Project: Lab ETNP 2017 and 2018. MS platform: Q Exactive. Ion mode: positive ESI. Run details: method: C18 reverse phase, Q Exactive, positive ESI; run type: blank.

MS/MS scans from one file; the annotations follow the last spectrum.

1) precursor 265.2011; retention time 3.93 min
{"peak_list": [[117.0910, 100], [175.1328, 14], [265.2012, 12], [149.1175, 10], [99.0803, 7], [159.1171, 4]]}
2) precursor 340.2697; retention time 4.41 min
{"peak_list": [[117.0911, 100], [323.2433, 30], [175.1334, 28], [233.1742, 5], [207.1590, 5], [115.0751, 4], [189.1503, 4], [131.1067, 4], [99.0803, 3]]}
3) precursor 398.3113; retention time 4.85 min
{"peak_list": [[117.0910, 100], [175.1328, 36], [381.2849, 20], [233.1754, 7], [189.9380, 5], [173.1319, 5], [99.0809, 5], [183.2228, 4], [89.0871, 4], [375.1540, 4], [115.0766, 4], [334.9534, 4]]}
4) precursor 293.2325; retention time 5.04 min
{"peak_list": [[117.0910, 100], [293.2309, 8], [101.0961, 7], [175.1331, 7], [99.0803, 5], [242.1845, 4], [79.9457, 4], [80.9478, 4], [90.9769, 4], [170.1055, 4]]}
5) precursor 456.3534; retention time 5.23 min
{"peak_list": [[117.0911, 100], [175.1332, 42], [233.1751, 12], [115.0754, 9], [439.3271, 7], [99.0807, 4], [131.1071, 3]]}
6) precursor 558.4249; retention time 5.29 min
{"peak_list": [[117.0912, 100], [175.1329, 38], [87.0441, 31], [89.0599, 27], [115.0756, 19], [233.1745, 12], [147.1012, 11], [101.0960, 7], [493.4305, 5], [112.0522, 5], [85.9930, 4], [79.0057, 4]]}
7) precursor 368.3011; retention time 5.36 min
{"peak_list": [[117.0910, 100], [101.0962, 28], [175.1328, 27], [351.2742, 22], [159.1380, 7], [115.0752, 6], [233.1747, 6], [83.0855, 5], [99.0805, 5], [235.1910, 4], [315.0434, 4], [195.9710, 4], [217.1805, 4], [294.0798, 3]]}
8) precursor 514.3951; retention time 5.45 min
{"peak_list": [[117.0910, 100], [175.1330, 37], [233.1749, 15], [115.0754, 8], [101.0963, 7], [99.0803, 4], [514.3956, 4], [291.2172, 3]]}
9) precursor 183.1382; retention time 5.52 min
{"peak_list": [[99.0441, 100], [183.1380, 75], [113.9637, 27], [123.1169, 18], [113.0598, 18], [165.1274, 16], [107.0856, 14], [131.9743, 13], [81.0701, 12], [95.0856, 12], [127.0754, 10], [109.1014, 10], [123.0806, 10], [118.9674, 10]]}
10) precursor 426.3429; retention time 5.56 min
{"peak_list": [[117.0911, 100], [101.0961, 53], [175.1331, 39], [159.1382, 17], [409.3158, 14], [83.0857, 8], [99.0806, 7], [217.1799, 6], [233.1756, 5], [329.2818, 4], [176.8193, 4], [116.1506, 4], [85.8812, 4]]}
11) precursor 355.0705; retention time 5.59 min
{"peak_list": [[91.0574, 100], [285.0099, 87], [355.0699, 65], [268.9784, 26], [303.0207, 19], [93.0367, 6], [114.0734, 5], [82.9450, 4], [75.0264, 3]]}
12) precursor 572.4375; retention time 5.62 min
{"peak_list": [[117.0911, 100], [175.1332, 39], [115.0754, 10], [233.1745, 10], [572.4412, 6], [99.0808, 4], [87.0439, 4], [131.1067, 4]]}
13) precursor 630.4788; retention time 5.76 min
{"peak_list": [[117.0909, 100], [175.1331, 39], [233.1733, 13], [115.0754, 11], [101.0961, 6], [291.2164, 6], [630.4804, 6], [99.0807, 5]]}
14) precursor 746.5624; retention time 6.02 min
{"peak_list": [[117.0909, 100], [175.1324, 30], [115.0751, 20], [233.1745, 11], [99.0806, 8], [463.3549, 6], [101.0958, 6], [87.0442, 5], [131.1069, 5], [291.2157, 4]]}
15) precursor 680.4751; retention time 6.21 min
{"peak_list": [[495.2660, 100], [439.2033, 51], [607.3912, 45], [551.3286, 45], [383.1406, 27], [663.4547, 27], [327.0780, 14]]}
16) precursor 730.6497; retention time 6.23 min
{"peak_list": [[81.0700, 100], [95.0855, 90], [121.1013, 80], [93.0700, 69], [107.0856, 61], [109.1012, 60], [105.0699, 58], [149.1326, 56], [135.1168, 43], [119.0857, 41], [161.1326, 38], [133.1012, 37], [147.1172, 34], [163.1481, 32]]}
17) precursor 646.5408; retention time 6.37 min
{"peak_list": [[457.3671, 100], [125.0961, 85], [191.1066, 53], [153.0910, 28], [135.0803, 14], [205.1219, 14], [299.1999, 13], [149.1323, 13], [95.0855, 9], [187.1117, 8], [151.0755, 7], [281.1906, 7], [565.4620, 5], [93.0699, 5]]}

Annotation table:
1 (265.2011): Likely formula C13H28O5 ([M+H]+, ion C13H29O5+). Class: Organooxygen compounds. Estimated probability 0.99.
Ranked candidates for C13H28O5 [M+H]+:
  0.10 3-[3-[3-(3-methoxypropoxy)propoxy]propoxy]propan-1-ol, COCCCOCCCOCCCOCCCO
  0.09 2-[2-[2-(2-methoxypropoxy)propoxy]propoxy]propan-1-ol, COC(C)COC(C)COC(C)COC(C)CO
  0.06 COCC(C)OCC(C)OCC(C)OCC(C)O
  0.75 none of these
Peaks:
  265.2012 C13H29O5+ precursor
  175.1328 C9H19O3+ (loss of C4H10O2)
  149.1175 C7H17O3+
  117.0910 C6H13O2+
  99.0803 C6H11O+
2 (340.2697): Likely formula C16H34O6 ([M+NH4]+, ion C16H38NO6+).
Ranked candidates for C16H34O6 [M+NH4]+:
  0.17 COCC(C)OCC(C)OCC(C)OCC(C)OCC(C)O
  0.14 COCCCOCCCOCCCOCCCOCCCO (in silico)
  0.12 COC(C)COC(C)COC(C)COC(C)COC(C)CO
  0.57 none of these
Peaks:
  323.2433 C16H35O6+ (loss of NH3)
  207.1590 C10H23O4+
  175.1334 C9H19O3+
  117.0911 C6H13O2+
  115.0751 C6H11O2+
3 (398.3113): Likely formula C19H40O7 ([M+NH4]+, ion C19H44NO7+). Estimated probability 0.98.
Ranked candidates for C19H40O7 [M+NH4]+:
  0.24 COCC(C)OCC(C)OCC(C)OCC(C)OCC(C)OCC(C)O
  0.19 COC(C)COC(C)COC(C)COC(C)COC(C)COC(C)CO
  0.03 COCCCOCCCOCCCOCCCOCCCOCCCO
  0.54 none of these
Peaks:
  381.2849 C19H41O7+ (loss of NH3)
  175.1328 C9H19O3+
  173.1319 C13H17+
  117.0910 C6H13O2+
  99.0809 C6H11O+
4 (293.2325): Likely formula C15H32O5 ([M+H]+, ion C15H33O5+). Class: Organooxygen compounds.
Ranked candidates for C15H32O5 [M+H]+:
  0.15 CC(O)COC(C)COC(C)COC(C)COC(C)C
  0.04 CC(C)OC(C)COC(C)COC(C)COC(C)CO
  0.81 none of these
Peaks:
  293.2309 C15H33O5+ precursor
  175.1331 C9H19O3+
  117.0910 C6H13O2+
  101.0961 C6H13O+
  99.0803 C6H11O+
5 (456.3534): Likely formula C22H46O8 ([M+NH4]+, ion C22H50NO8+). Class: Organooxygen compounds. Estimated probability 0.97.
Ranked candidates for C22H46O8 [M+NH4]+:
  0.09 COC(C)COC(C)COC(C)COC(C)COC(C)COC(C)COC(C)CO
  0.07 COCC(C)OCC(C)OCC(C)OCC(C)OCC(C)OCC(C)OCC(C)O
  0.84 none of these
Peaks:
  439.3271 C22H47O8+ (loss of NH3)
  233.1751 C12H25O4+
  175.1332 C9H19O3+
  117.0911 C6H13O2+
  115.0754 C6H11O2+
6 (558.4249): Likely formula C27H56O10 ([M+NH4]+, ion C27H60NO10+). Estimated probability 0.96.
Ranked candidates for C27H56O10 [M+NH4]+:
  0.17 PPG (9), CC(O)COC(C)COC(C)COC(C)COC(C)COC(C)COC(C)COC(C)COC(C)CO
  0.83 none of these
Peaks:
  233.1745 C12H25O4+
  175.1329 C9H19O3+
  147.1012 C7H15O3+
  117.0912 C6H13O2+
  115.0756 C6H11O2+
  101.0960 C6H13O+
  89.0599 C4H9O2+
  87.0441 C4H7O2+
7 (368.3011): Likely formula C18H38O6 ([M+NH4]+, ion C18H42NO6+).
Ranked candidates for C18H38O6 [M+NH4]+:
  0.16 CCCOCC(C)OCC(C)OCC(C)OCC(C)OCC(C)O
  0.13 CC(O)COC(C)COC(C)COC(C)COC(C)COC(C)C (in silico)
  0.11 CCCOC(C)COC(C)COC(C)COC(C)COC(C)CO
  0.10 CCCOCCCOCCCOCCCOCCCOCCCO
  0.50 none of these
Peaks:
  351.2742 C18H39O6+ (loss of NH3)
  235.1910 C12H27O4+
  175.1328 C9H19O3+
  159.1380 C9H19O2+
  117.0910 C6H13O2+
  115.0752 C6H11O2+
  101.0962 C6H13O+
  99.0805 C6H11O+
  83.0855 C6H11+
8 (514.3951): Likely formula C25H52O9 ([M+NH4]+, ion C25H56NO9+). Class: Organooxygen compounds. Estimated probability 0.98.
Ranked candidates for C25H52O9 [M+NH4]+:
  0.17 COC(C)COC(C)COC(C)COC(C)COC(C)COC(C)COC(C)COC(C)CO
  0.14 COCC(C)OCC(C)OCC(C)OCC(C)OCC(C)OCC(C)OCC(C)OCC(C)O
  0.69 none of these
Peaks:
  514.3956 C25H56NO9+ precursor
  233.1749 C12H25O4+
  175.1330 C9H19O3+
  117.0910 C6H13O2+
  115.0754 C6H11O2+
  101.0963 C6H13O+
  99.0803 C6H11O+
9 (183.1382): Ion formula C11H19O2+; adduct and structure open. Estimated probability 1.00.
Peaks:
  183.1380 C11H19O2+ precursor
  165.1274 C11H17O+ (loss of H2O)
  127.0754 C7H11O2+ (loss of C4H8)
  123.1169 C9H15+ (loss of C2H4O2)
  123.0806 C8H11O+ (loss of C3H8O)
  113.0598 C6H9O2+ (loss of C5H10)
  109.1014 C8H13+ (loss of C3H6O2)
  107.0856 C8H11+ (loss of C3H8O2)
  99.0441 C5H7O2+ (loss of C6H12)
  95.0856 C7H11+ (loss of C4H8O2)
  81.0701 C6H9+
10 (426.3429): Likely formula C21H44O7 ([M+NH4]+, ion C21H48NO7+).
Ranked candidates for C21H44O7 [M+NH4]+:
  0.14 CC(O)COC(C)COC(C)COC(C)COC(C)COC(C)COC(C)C (in silico)
  0.06 CC(C)OC(C)COC(C)COC(C)COC(C)COC(C)COC(C)CO
  0.05 CCCOCC(C)OCC(C)OCC(C)OCC(C)OCC(C)OCC(C)O (in silico)
  0.03 CCCOC(C)COC(C)COC(C)COC(C)COC(C)COC(C)CO (in silico)
  0.72 none of these
Peaks:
  409.3158 C21H45O7+ (loss of NH3)
  233.1756 C12H25O4+
  217.1799 C12H25O3+
  175.1331 C9H19O3+
  159.1382 C9H19O2+
  117.0911 C6H13O2+
  101.0961 C6H13O+
  99.0806 C6H11O+
  83.0857 C6H11+
11 (355.0705): Unknown.
12 (572.4375): Likely formula C28H58O10 ([M+NH4]+, ion C28H62NO10+).
Ranked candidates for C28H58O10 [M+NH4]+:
  0.41 COCC(C)OCC(C)OCC(C)OCC(C)OCC(C)OCC(C)OCC(C)OCC(C)OCC(C)O
  0.28 COC(C)COC(C)COC(C)COC(C)COC(C)COC(C)COC(C)COC(C)COC(C)CO
  0.31 none of these
Peaks:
  572.4412 C28H62NO10+ precursor
  233.1745 C12H25O4+
  175.1332 C9H19O3+
  117.0911 C6H13O2+
  115.0754 C6H11O2+
13 (630.4788): Likely formula C31H64O11 ([M+NH4]+, ion C31H68NO11+).
Ranked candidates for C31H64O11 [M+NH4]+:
  0.34 COC(C)COC(C)COC(C)COC(C)COC(C)COC(C)COC(C)COC(C)COC(C)COC(C)CO
  0.07 COCC(C)OCC(C)OCC(C)OCC(C)OCC(C)OCC(C)OCC(C)OCC(C)OCC(C)OCC(C)O (in silico)
  0.59 none of these
Peaks:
  630.4804 C31H68NO11+ precursor
  291.2164 C15H31O5+
  175.1331 C9H19O3+
  117.0909 C6H13O2+
  115.0754 C6H11O2+
  101.0961 C6H13O+
  99.0807 C6H11O+
14 (746.5624): Likely formula C37H76O13 ([M+NH4]+, ion C37H80NO13+). Estimated probability 0.96.
Ranked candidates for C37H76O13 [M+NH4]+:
  0.20 COC(C)COC(C)COC(C)COC(C)COC(C)COC(C)COC(C)COC(C)COC(C)COC(C)COC(C)COC(C)CO
  0.06 COCC(C)OCC(C)OCC(C)OCC(C)OCC(C)OCC(C)OCC(C)OCC(C)OCC(C)OCC(C)OCC(C)OCC(C)O (in silico)
  0.03 COC(C)COC(C)COC(C)COC(C)COC(C)COC(C)COC(C)COC(C)COC(C)COC(C)COC(C)COOC(C)C
  0.71 none of these
Peaks:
  233.1745 C12H25O4+
  175.1324 C9H19O3+
  131.1069 C7H15O2+
  117.0909 C6H13O2+
  115.0751 C6H11O2+
  101.0958 C6H13O+
  99.0806 C6H11O+
  87.0442 C4H7O2+
15 (680.4751): Unknown.
16 (730.6497): Likely formula C50H80O2 ([M+NH4]+, ion C50H84NO2+).
Peaks:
  163.1481 C12H19+
  161.1326 C12H17+
  149.1326 C11H17+
  147.1172 C11H15+
  135.1168 C10H15+
  133.1012 C10H13+
  121.1013 C9H13+
  119.0857 C9H11+
  109.1012 C8H13+
  107.0856 C8H11+
  105.0699 C8H9+
  95.0855 C7H11+
  93.0700 C7H9+
  81.0700 C6H9+
17 (646.5408): Likely formula C40H68O5 ([M+NH4]+, ion C40H72NO5+). Estimated probability 0.92.
Peaks:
  565.4620 C38H61O3+ (loss of C2H11NO2)
  457.3671 C30H49O3+
  299.1999 C20H27O2+
  281.1906 C20H25O+
  205.1219 C13H17O2+
  191.1066 C12H15O2+
  187.1117 C13H15O+
  153.0910 C9H13O2+
  151.0755 C9H11O2+
  149.1323 C11H17+
  135.0803 C9H11O+
  125.0961 C8H13O+
  95.0855 C7H11+
  93.0699 C7H9+
